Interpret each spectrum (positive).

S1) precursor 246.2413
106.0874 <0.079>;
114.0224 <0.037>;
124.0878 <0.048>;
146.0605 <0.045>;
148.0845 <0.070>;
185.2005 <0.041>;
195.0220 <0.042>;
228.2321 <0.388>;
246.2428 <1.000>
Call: Ion formula C14H32NO2+; adduct and structure open. Retention 256 s.
Peak formulas, by exact mass: m/z 246.2428 C14H32NO2+ precursor; m/z 228.2321 C14H30NO+

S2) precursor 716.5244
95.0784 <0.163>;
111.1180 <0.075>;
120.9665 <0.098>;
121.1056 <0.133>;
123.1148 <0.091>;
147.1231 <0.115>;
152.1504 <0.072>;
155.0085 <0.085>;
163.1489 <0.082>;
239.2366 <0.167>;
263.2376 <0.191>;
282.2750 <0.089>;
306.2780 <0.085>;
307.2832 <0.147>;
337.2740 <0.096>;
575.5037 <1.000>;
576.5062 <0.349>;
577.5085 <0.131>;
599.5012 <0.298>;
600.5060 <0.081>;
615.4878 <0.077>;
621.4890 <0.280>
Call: PE 34:2, C39H74NO8P, [M+H]+; phosphatidylethanolamine by its class-specific fragments. Only the total of carbons and double bonds is known. Retention 529 s.
Peak formulas, by exact mass: m/z 621.4890 C34H70O7P+; m/z 575.5037 C37H67O4+; m/z 337.2740 C21H37O3+; m/z 263.2376 C18H31O+; m/z 239.2366 C16H31O+; m/z 163.1489 C12H19+; m/z 111.1180 C8H15+

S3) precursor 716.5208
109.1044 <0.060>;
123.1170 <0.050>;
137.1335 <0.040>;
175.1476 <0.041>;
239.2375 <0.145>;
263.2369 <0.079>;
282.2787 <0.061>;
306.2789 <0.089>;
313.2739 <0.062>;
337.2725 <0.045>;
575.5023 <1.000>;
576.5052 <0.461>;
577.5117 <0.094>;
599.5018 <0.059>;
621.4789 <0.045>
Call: Level 3: PE 34:2 | C39H74NO8P | [M+H]+. Retention 496 s.
Peak formulas, by exact mass: m/z 575.5023 C37H67O4+; m/z 313.2739 C19H37O3+; m/z 306.2789 C20H36NO+; m/z 282.2787 C18H36NO+; m/z 263.2369 C18H31O+; m/z 239.2375 C16H31O+; m/z 175.1476 C13H19+; m/z 137.1335 C10H17+; m/z 123.1170 C9H15+

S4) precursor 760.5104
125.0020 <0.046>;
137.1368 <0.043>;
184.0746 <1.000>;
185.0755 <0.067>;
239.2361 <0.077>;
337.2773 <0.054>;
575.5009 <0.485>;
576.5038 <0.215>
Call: [M+H]+ of PS 34:2, C40H74NO10P (rule-based lipid annotation). Retention 511 s.

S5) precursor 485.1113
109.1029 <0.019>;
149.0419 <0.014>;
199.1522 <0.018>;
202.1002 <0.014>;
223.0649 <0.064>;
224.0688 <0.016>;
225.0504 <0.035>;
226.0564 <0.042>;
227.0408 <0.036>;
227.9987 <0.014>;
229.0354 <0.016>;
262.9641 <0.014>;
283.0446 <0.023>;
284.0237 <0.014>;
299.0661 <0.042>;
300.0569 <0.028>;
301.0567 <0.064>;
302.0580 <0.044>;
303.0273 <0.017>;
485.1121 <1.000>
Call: Ion formula C23H21F3N2NaO3S+; adduct and structure open. Another ion of the same compound would help confirm this. Retention 428 s.
Peak formulas, by exact mass: m/z 485.1121 C23H21F3N2NaO3S+ precursor; m/z 202.1002 C11H14FNNa+

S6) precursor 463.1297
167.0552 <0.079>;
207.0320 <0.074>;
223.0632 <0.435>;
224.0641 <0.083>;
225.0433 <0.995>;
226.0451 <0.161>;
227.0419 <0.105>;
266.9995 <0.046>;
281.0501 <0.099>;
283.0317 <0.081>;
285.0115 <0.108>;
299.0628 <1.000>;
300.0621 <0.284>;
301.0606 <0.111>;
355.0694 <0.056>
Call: Ion formula C23H22F3N2O3S+; adduct and structure open. Retention 428 s.
Peak formulas, by exact mass: m/z 355.0694 C19H10F3N2O2+; m/z 167.0552 C6H12FO2S+

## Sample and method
Instrument: maXis
Method: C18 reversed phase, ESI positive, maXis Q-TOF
Run type: blank
Data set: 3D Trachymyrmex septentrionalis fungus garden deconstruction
Tags: Trachymyrmex septentrionalis, Fungus garden
